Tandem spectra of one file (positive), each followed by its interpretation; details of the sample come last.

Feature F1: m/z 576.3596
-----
#1 87.0442|20% C4H7O2+
#2 89.0599|86% C4H9O2+
#3 95.0492|3%
#4 99.0440|8% C5H7O2+
#5 99.0806|7% C6H11O+
#6 101.0599|100% C5H9O2+
#7 113.0599|16% C6H9O2+
#8 117.0548|19% C5H9O3+
#9 131.0703|5% C6H11O3+
#10 133.0861|54% C6H13O3+
#11 145.0861|3%
#12 161.0813|5% C7H13O4+
#13 175.0968|4% C8H15O4+
#14 177.1125|14% C8H17O4+
#15 447.3462|4%
#16 523.1865|4%
#17 527.3071|6% C24H47O12+
#18 559.3333|2%
-----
Ion C25H54NO13+, likely [M+NH4]+ of C25H50O13; structure open. Retention time: 5.6 min.
Ranked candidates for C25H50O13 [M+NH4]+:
- COC(=O)CCCOCCOCCOCCOCCOCCOCCOCCOCCOCCOCCO (in silico): 7%
- CCOC(=O)CCOCCOCCOCCOCCOCCOCCOCCOCCOCCOCCO: 5%
- COCCOCCOCCOCCOCCOCCOCCOCCOCCOCCOCCC(=O)OC: 3%
- other: 85%

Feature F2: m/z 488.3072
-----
#1 81.0701|7% C6H9+
#2 87.0443|9% C4H7O2+
#3 89.0599|64% C4H9O2+
#4 99.0806|32% C6H11O+
#5 107.0705|2%
#6 117.0548|100% C5H9O3+
#7 131.0706|3%
#8 133.0861|47% C6H13O3+
#9 135.0654|3%
#10 143.1069|5% C8H15O2+
#11 161.0814|8% C7H13O4+
#12 177.1125|14% C8H17O4+
#13 179.0924|4%
#14 195.1229|5% C8H19O5+
#15 231.1594|3%
#16 239.1490|5% C10H23O6+
#17 447.3466|3%
#18 471.2807|17% C21H43O11+
-----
Ion C21H46NO11+, likely [M+NH4]+ of C21H42O11; structure open. Retention time: 5.7 min.

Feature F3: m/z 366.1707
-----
#1 91.0543|10% C7H7+
#2 107.0492|79% C7H7O+
#3 119.0493|33% C8H7O+
#4 124.0758|52% C7H10NO+
#5 137.0599|100% C8H9O2+
#6 213.0914|2%
#7 230.1178|94% C14H16NO2+
#8 260.1282|1%
#9 331.1527|2%
#10 348.1444|1%
#11 349.1268|1%
#12 349.1643|2%
#13 366.1672|11% C22H24NO4+ precursor
-----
The ion is C22H24NO4+. Retention time: 5.4 min.

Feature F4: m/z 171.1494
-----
#1 83.0857|11% C6H11+
#2 89.0711|73% C3H9N2O+
#3 93.0700|1%
#4 95.0856|1%
#5 97.0649|3% C6H9O+
#6 107.0858|1%
#7 111.0806|1%
#8 135.1169|2%
#9 153.1275|1%
#10 171.1494|100% C9H19N2O+ precursor
-----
Ion C9H19N2O+, likely [M+H]+ of C9H18N2O; structure open. Retention time: 5.6 min.
Ranked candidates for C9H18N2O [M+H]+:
- 3-Cyclohexyl-1,1-dimethylurea, CN(C)C(=O)NC1CCCCC1: 14%
- 1-Cyclohexyl-3-ethylurea, CCNC(=O)NC1CCCCC1: 5%
- other: 81%

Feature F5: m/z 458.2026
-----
#1 87.0442|25% C4H7O2+
#2 89.0599|20% C4H9O2+
#3 117.0547|100% C5H9O3+
#4 127.0755|31% C7H11O2+
#5 133.0860|15% C6H13O3+
#6 157.0863|22% C8H13O3+
#7 201.1123|14% C10H17O4+
#8 299.1274|12% C18H19O4+
#9 317.1385|12% C18H21O5+
#10 345.1334|19% C19H21O6+
#11 359.1497|14% C20H23O6+
#12 363.1446|17% C19H23O7+
#13 373.1285|11% C20H21O7+
#14 377.1597|20% C20H25O7+
#15 391.1390|16% C20H23O8+
#16 395.1748|11%
#17 405.1536|22%
#18 423.1697|27%
-----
Ion C21H32NO10+, likely [M+NH4]+ of C21H28O10; structure open. Retention time: 5.4 min.

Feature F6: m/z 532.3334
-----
#1 79.0545|4%
#2 81.0702|27% C6H9+
#3 87.0443|18% C4H7O2+
#4 89.0599|100% C4H9O2+
#5 99.0806|33% C6H11O+
#6 107.0704|4% C4H11O3+
#7 113.0963|8% C7H13O+
#8 117.0548|69% C5H9O3+
#9 131.0706|4% C6H11O3+
#10 133.0861|80% C6H13O3+
#11 143.1069|34% C8H15O2+
#12 171.1020|13% C9H15O3+
#13 177.1125|17% C8H17O4+
#14 187.1332|17% C10H19O3+
#15 231.1596|5% C12H23O4+
#16 239.1486|6% C10H23O6+
#17 447.3479|4%
#18 515.3074|12% C23H47O12+
-----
Ion C23H50NO12+, likely [M+NH4]+ of C23H46O12; structure open. Retention time: 6.0 min.

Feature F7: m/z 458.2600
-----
#1 89.0598|12% C4H9O2+
#2 113.0598|97% C6H9O2+
#3 117.0547|100% C5H9O3+
#4 127.0755|32% C7H11O2+
#5 157.0862|12% C8H13O3+
#6 285.1122|11%
#7 303.1227|10%
#8 317.1389|12%
#9 327.1228|11%
#10 345.1341|16%
#11 359.1489|13%
#12 363.1443|14%
#13 373.1282|13%
#14 377.1600|20%
#15 387.1412|11%
#16 391.1384|12%
#17 405.1540|42%
#18 423.1693|32%
-----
Ion C19H40NO11+, likely [M+NH4]+ of C19H36O11; structure open. Retention time: 5.4 min.

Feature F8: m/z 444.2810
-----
#1 81.0701|50% C6H9+
#2 87.0442|23% C4H7O2+
#3 89.0599|100% C4H9O2+
#4 99.0806|47% C6H11O+
#5 113.0963|12% C7H13O+
#6 117.0548|29% C5H9O3+
#7 133.0861|83% C6H13O3+
#8 143.1069|53% C8H15O2+
#9 171.1019|32% C9H15O3+
#10 177.1124|18% C8H17O4+
#11 187.1331|17% C10H19O3+
#12 331.1547|9%
#13 349.1283|11%
#14 363.1441|10%
#15 377.1206|9%
#16 391.1320|9%
#17 409.1433|16%
#18 427.2529|21%
-----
Ion C19H42NO10+, likely [M+NH4]+ of C19H38O10; structure open. Retention time: 5.7 min.

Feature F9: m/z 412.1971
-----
#1 229.1224|19% C15H17O2+
#2 253.1225|18% C17H17O2+
#3 257.1179|19%
#4 271.1331|23% C17H19O3+
#5 285.1485|21% C18H21O3+
#6 289.1433|20% C17H21O4+
#7 299.1275|28% C18H19O4+
#8 303.1592|18% C18H23O4+
#9 313.1432|33% C19H21O4+
#10 317.1386|35% C18H21O5+
#11 331.1540|60% C19H23O5+
#12 345.1337|25% C19H21O6+
#13 349.1649|43% C19H25O6+
#14 359.1493|59% C20H23O6+
#15 363.1456|30%
#16 377.1213|20%
#17 377.1603|100% C20H25O7+
#18 395.1722|54%
-----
Ion C20H30NO8+, likely [M+NH4]+ of C20H26O8; structure open. Retention time: 5.8 min.

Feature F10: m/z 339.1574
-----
#1 81.0702|23% C6H9+
#2 109.0650|57% C7H9O+
#3 111.0442|15% C6H7O2+
#4 121.0649|16% C8H9O+
#5 123.0806|26% C8H11O+
#6 125.0599|17% C7H9O2+
#7 127.0756|16% C7H11O2+
#8 129.0548|14% C6H9O3+
#9 161.0960|17% C11H13O+
#10 163.0756|13% C10H11O2+
#11 171.1170|17% C13H15+
#12 175.1120|33% C12H15O+
#13 189.1277|15% C13H17O+
#14 199.1121|18% C14H15O+
#15 217.1228|41% C14H17O2+
#16 235.1333|100% C14H19O3+
#17 249.1487|15% C15H21O3+
#18 271.1101|27%
-----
The ion is C19H24NaO4+. This ion alone may not settle the call. Retention time: 5.4 min.

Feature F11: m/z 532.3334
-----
#1 81.0702|11% C6H9+
#2 83.0493|13% C5H7O+
#3 87.0443|23% C4H7O2+
#4 89.0599|84% C4H9O2+
#5 99.0442|91% C5H7O2+
#6 99.0805|24% C6H11O+
#7 101.0600|11% C5H9O2+
#8 109.0650|10% C7H9O+
#9 117.0548|34% C5H9O3+
#10 127.0756|100% C7H11O2+
#11 133.0861|66% C6H13O3+
#12 143.1070|10% C8H15O2+
#13 161.0811|16% C7H13O4+
#14 177.1125|15% C8H17O4+
#15 205.1071|10% C9H17O5+
#16 447.3492|11%
#17 497.2932|12%
#18 515.3058|10% C23H47O12+
-----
Ion C23H50NO12+, likely [M+NH4]+ of C23H46O12; structure open. Retention time: 5.4 min.

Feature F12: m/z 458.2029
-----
#1 89.0598|34% C4H9O2+
#2 117.0548|46% C5H9O3+
#3 141.0911|100% C8H13O2+
#4 257.1172|25%
#5 285.1126|26%
#6 299.1278|30% C18H19O4+
#7 317.1385|33% C18H21O5+
#8 327.1231|28% C19H19O5+
#9 345.1334|43% C19H21O6+
#10 359.1494|32% C20H23O6+
#11 363.1438|40% C19H23O7+
#12 377.1611|47% C20H25O7+
#13 391.1383|45% C20H23O8+
#14 395.1726|25%
#15 405.1512|58%
#16 409.1501|34% C20H25O9+
#17 423.1643|70% C21H27O9+
#18 441.1793|29%
-----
Ion C21H32NO10+, likely [M+NH4]+ of C21H28O10; structure open. Retention time: 5.7 min.

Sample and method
Source given for the study: environmental samples
Instrument: Q Exactive
Preparation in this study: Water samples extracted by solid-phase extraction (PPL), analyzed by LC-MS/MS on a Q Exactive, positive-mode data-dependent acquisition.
Setting: coral reef, Moorea
Material: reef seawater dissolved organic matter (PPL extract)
Extract: solid-phase extraction (PPL)
Project: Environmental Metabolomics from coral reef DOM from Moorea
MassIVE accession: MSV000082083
